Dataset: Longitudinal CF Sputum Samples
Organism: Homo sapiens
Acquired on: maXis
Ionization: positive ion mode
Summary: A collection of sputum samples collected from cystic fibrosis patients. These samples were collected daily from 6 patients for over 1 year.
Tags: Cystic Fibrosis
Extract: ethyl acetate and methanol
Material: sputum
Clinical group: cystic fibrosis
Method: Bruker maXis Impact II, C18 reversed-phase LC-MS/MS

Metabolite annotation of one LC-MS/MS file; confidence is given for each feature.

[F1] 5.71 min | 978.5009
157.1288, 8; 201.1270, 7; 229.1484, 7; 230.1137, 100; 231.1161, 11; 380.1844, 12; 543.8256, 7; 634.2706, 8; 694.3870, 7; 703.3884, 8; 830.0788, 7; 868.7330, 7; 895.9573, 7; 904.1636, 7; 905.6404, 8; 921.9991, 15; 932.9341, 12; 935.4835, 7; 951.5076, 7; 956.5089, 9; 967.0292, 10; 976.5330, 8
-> Not annotated.

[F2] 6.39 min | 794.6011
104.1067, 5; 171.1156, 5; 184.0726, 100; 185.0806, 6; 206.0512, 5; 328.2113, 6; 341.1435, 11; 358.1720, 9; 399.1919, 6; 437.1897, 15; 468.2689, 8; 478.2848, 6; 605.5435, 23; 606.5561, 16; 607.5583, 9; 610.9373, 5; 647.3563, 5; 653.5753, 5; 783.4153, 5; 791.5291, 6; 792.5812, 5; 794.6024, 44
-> Level 3: PC O-38:5 | C46H84NO7P | [M+H]+.
Peak formulas, by exact mass: 794.6024 C46H85NO7P+ precursor; 606.5561 C35H77NO4P+; 399.1919 C20H32O6P+; 185.0806 C9H13O4+; 184.0726 C5H15NO4P+; 171.1156 C13H15+; 104.1067 C5H14NO+

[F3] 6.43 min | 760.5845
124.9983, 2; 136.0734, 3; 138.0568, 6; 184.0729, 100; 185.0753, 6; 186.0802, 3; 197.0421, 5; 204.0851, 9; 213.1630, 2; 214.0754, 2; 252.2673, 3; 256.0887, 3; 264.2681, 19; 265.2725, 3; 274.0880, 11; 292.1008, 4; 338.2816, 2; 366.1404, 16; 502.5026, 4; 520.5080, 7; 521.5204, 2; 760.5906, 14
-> PC 34:1, C42H82NO8P, [M+H]+; phosphatidylcholine by its class-specific fragments.
Peak formulas, by exact mass: 760.5906 C42H83NO8P+ precursor; 520.5080 C34H66NO2+; 264.2681 C18H34N+; 204.0851 C8H14NO5+; 184.0729 C5H15NO4P+

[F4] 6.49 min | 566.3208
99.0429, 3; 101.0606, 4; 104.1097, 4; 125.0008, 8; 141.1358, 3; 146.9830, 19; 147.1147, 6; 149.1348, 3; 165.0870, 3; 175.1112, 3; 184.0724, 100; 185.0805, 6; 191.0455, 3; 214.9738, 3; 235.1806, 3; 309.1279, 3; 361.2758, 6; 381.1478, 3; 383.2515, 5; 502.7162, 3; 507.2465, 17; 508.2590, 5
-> Ion formula C28H50NNaO7P+; adduct and structure open. Class: Glycerophospholipids.
Peak formulas, by exact mass: 507.2465 C25H41NaO7P+ loss of C3H9N; 185.0805 C9H13O4+; 146.9830 C4H4O4P+

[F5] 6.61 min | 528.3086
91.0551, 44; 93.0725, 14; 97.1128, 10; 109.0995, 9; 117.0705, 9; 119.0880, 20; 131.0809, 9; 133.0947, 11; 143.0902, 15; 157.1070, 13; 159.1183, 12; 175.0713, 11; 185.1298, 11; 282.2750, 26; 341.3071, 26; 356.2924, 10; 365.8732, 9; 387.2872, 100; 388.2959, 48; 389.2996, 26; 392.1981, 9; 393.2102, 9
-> Lipid: LPE 22:5 (C27H46NO7P, [M+H]+).
Peak formulas, by exact mass: 388.2959 C21H43NO3P+; 387.2872 C25H39O3+; 356.2924 C24H38NO+; 341.3071 C24H39N+•

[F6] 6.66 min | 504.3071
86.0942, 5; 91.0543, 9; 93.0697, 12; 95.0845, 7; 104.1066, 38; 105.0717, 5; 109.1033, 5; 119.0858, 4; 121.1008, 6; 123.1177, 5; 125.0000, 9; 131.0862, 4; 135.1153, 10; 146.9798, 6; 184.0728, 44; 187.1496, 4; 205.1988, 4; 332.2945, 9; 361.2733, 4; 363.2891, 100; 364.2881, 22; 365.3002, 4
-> Ion formula C25H47NO7P+; adduct and structure open. Class: Glycerophospholipids.
Peak formulas, by exact mass: 363.2891 C23H39O3+; 332.2945 C22H38NO+; 184.0728 C5H15NO4P+; 125.0000 C2H6O4P+; 121.1008 C9H13+; 104.1066 C5H14NO+; 95.0845 C7H11+; 93.0697 C7H9+; 91.0543 C7H7+

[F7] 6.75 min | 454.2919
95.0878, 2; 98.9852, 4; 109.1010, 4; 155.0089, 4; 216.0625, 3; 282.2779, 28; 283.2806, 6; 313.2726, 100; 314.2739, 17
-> Fragments are those of a lysophosphatidylethanolamine. Mass fits LPE 16:0, C21H44NO7P, as [M+H]+.
Peak formulas, by exact mass: 313.2726 C19H37O3+; 282.2779 C18H36NO+

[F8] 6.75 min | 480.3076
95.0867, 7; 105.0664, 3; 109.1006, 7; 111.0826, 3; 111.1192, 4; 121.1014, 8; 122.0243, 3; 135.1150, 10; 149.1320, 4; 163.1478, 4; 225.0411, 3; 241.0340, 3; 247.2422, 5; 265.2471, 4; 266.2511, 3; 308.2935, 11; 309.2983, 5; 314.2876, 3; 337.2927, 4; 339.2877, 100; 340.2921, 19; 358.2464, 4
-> [M+H]+ of LPE 18:1, C23H46NO7P (rule-based lipid annotation).
Peak formulas, by exact mass: 339.2877 C21H39O3+; 308.2935 C20H38NO+; 163.1478 C12H19+; 149.1320 C11H17+; 121.1014 C9H13+; 109.1006 C8H13+

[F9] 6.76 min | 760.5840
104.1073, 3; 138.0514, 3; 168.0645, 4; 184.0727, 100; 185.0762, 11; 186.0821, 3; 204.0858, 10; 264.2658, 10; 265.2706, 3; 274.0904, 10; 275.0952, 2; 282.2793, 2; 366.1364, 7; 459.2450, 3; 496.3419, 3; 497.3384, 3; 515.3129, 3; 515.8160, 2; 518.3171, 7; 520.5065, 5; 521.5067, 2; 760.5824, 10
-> PC 34:1, C42H82NO8P, [M+H]+; phosphatidylcholine by its class-specific fragments.
Peak formulas, by exact mass: 760.5824 C42H83NO8P+ precursor; 520.5065 C34H66NO2+; 204.0858 C8H14NO5+; 184.0727 C5H15NO4P+

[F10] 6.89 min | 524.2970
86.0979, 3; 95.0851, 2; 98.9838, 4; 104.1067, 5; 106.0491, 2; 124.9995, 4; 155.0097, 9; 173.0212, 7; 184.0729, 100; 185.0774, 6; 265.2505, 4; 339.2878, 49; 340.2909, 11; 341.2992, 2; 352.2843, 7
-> [M+H]+ of LPS 18:1, C24H46NO9P.
Peak formulas, by exact mass: 352.2843 C21H38NO3+; 339.2878 C21H39O3+; 184.0729 C5H15NO4P+; 173.0212 C3H10O6P+; 155.0097 C3H8O5P+; 124.9995 C2H6O4P+; 104.1067 C5H14NO+; 98.9838 H4O4P+

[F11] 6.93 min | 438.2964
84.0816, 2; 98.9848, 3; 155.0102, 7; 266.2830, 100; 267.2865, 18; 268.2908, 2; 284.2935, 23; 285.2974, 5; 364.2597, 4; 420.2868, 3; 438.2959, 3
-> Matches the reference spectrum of LPE O-16:1: C21H44NO6P, ion [M+H]+. The chain is known only by its carbons and double bonds. Belongs to ether lysophosphatidylethanolamine.
Peak formulas, by exact mass: 438.2959 C21H45NO6P+ precursor; 420.2868 C21H43NO5P+ loss of H2O; 364.2597 C18H39NO4P+ loss of C3H6O2; 284.2935 C18H38NO+; 266.2830 C18H36N+; 155.0102 C3H8O5P+

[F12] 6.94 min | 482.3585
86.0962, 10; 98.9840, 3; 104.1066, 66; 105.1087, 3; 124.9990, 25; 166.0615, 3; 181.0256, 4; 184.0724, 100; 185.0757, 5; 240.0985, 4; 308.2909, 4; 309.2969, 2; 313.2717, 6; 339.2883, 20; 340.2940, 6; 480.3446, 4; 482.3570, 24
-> Tentative: LPC O-16:0 (C24H52NO6P, [M+H]+). The spectrum gives chain length, not branching or attachment site. Class: ether lysophosphatidylcholine.
Peak formulas, by exact mass: 482.3570 C24H53NO6P+ precursor; 184.0724 C5H15NO4P+; 166.0615 C5H13NO3P+; 124.9990 C2H6O4P+; 104.1066 C5H14NO+; 98.9840 H4O4P+; 86.0962 C5H12N+

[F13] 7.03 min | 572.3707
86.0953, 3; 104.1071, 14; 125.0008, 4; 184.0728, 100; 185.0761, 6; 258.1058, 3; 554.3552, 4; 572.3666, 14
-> lysophosphatidylcholine; LPC 22:4; C30H54NO7P; [M+H]+.
Peak formulas, by exact mass: 572.3666 C30H55NO7P+ precursor; 184.0728 C5H15NO4P+; 104.1071 C5H14NO+

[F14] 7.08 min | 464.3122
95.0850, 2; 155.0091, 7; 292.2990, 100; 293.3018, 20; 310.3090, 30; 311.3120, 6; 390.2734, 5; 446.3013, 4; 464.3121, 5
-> [M+H]+ of LPE O-18:2, C23H46NO6P; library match, given at the level the spectrum supports.
Peak formulas, by exact mass: 464.3121 C23H47NO6P+ precursor; 446.3013 C23H45NO5P+ loss of H2O; 310.3090 C20H40NO+; 292.2990 C20H38N+; 155.0091 C3H8O5P+

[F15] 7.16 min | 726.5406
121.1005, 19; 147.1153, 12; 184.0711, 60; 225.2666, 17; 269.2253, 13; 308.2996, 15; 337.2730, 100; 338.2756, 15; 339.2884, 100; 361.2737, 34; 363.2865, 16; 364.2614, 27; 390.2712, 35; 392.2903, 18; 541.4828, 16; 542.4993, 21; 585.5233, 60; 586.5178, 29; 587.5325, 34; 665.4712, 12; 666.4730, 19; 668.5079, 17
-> Ion formula C41H77NO7P+; adduct and structure open. Class: Glycerophospholipids.
Peak formulas, by exact mass: 586.5178 C38H68NO3+; 585.5233 C39H69O3+; 541.4828 C36H63NO2+•; 392.2903 C20H43NO4P+; 364.2614 C25H34NO+; 339.2884 C21H39O3+; 337.2730 C21H37O3+; 269.2253 C20H29+; 147.1153 C11H15+; 121.1005 C9H13+

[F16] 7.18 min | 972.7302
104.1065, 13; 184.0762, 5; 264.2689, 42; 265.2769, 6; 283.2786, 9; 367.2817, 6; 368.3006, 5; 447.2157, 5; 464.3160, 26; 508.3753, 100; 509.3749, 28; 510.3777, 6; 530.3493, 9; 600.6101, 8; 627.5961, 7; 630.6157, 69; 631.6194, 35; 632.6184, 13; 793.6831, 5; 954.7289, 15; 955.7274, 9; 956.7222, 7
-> [M+H]+ of Hex2Cer 42:2;O2, C54H101NO13.
Peak formulas, by exact mass: 630.6157 C42H80NO2+; 509.3749 C37H49O+; 508.3753 C33H50NO3+; 447.2157 C28H31O5+; 104.1065 C5H14NO+

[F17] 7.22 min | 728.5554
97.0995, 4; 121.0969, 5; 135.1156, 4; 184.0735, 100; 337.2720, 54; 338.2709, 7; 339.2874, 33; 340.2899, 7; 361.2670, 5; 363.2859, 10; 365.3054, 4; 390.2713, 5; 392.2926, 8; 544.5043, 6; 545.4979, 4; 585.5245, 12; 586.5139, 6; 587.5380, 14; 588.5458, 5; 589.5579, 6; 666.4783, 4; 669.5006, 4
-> Ion formula C41H79NO7P+; adduct and structure open. Class: Glycerophospholipids.
Peak formulas, by exact mass: 588.5458 C35H75NO3P+; 587.5380 C39H71O3+; 392.2926 C27H38NO+; 339.2874 C21H39O3+; 337.2720 C21H37O3+; 184.0735 C5H15NO4P+

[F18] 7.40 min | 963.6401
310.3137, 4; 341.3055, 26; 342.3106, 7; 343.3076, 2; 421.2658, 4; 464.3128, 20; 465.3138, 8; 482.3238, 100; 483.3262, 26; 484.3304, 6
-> Ion formula C46H97N2O14P2+; adduct and structure open. Class: Glycerophospholipids.
Peak formulas, by exact mass: 341.3055 C24H39N+•

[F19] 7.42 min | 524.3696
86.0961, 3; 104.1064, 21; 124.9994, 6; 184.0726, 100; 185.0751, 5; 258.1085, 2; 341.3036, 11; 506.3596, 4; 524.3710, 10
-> Fragments are those of a lysophosphatidylcholine. Mass fits LPC 18:0, C26H54NO7P, as [M+H]+.
Peak formulas, by exact mass: 524.3710 C26H55NO7P+ precursor; 506.3596 C26H53NO6P+ loss of H2O; 341.3036 C21H41O3+; 184.0726 C5H15NO4P+; 124.9994 C2H6O4P+; 104.1064 C5H14NO+

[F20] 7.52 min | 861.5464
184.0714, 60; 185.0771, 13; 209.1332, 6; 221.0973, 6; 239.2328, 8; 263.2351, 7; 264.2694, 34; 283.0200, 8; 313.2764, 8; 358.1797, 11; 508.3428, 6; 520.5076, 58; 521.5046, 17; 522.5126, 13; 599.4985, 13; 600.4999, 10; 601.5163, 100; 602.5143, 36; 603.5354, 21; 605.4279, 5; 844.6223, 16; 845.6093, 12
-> Not annotated.

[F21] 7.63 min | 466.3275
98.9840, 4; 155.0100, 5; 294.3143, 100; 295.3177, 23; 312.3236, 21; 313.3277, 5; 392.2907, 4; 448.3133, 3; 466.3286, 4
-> Likely formula C23H48NO6P ([M+H]+, ion C23H49NO6P+). Class: Glycerophospholipids.
Candidates for C23H48NO6P [M+H]+, with the chance of each: CCCCCCCCC=CCCCCCCCCNCCOP(=O)(O)OCC(O)CO (in silico), p=0.09; not listed, p=0.91
Peak formulas, by exact mass: 466.3286 C23H49NO6P+ precursor; 294.3143 C20H40N+; 155.0100 C3H8O5P+; 98.9840 H4O4P+

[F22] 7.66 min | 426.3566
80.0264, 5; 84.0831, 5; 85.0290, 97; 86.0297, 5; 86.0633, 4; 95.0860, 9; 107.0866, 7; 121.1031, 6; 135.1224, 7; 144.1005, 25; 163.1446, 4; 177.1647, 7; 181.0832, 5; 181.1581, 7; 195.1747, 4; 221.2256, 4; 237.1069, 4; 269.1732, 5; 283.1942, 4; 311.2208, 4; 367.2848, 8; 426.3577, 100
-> Fragments are those of a acylcarnitine. Mass fits CAR 18:1, C25H47NO4, as [M+H]+. The chain is known only by its carbons and double bonds.
Peak formulas, by exact mass: 426.3577 C25H48NO4+ precursor; 311.2208 C18H31O4+; 269.1732 C15H25O4+; 221.2256 C16H29+; 181.1581 C12H21O+; 144.1005 C7H14NO2+; 95.0860 C7H11+; 85.0290 C4H5O2+

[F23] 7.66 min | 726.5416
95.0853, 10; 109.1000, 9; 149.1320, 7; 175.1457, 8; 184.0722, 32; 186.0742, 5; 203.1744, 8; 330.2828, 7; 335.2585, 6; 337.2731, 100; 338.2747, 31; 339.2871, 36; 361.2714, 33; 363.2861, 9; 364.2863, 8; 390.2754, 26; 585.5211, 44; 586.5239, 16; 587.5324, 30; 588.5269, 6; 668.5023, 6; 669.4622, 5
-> Ion formula C41H77NO7P+; adduct and structure open. Class: Glycerophospholipids.
Peak formulas, by exact mass: 585.5211 C39H69O3+; 390.2754 C20H41NO4P+; 361.2714 C23H37O3+; 337.2731 C21H37O3+; 184.0722 C5H15NO4P+; 149.1320 C11H17+; 109.1000 C8H13+; 95.0853 C7H11+

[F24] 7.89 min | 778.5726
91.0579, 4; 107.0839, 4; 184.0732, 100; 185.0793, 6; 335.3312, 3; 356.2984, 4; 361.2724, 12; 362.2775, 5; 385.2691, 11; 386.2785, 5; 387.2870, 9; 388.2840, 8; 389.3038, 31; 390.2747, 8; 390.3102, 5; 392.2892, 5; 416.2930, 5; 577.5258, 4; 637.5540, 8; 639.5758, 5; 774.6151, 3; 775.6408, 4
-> Ion formula C45H81NO7P+; adduct and structure open. Class: Glycerophospholipids.
Peak formulas, by exact mass: 637.5540 C43H73O3+; 416.2930 C29H38NO+; 390.2747 C20H41NO4P+; 389.3038 C25H41O3+; 388.2840 C24H38NO3+; 387.2870 C25H39O3+; 385.2691 C18H42O6P+; 361.2724 C23H37O3+; 184.0732 C5H15NO4P+

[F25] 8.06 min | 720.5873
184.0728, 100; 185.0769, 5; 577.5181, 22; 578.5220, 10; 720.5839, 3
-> Level 3: PC O-32:0 | C40H82NO7P | [M+H]+. Sum composition; the individual chains are not resolved.
Peak formulas, by exact mass: 720.5839 C40H83NO7P+ precursor; 577.5181 C37H69O4+; 184.0728 C5H15NO4P+
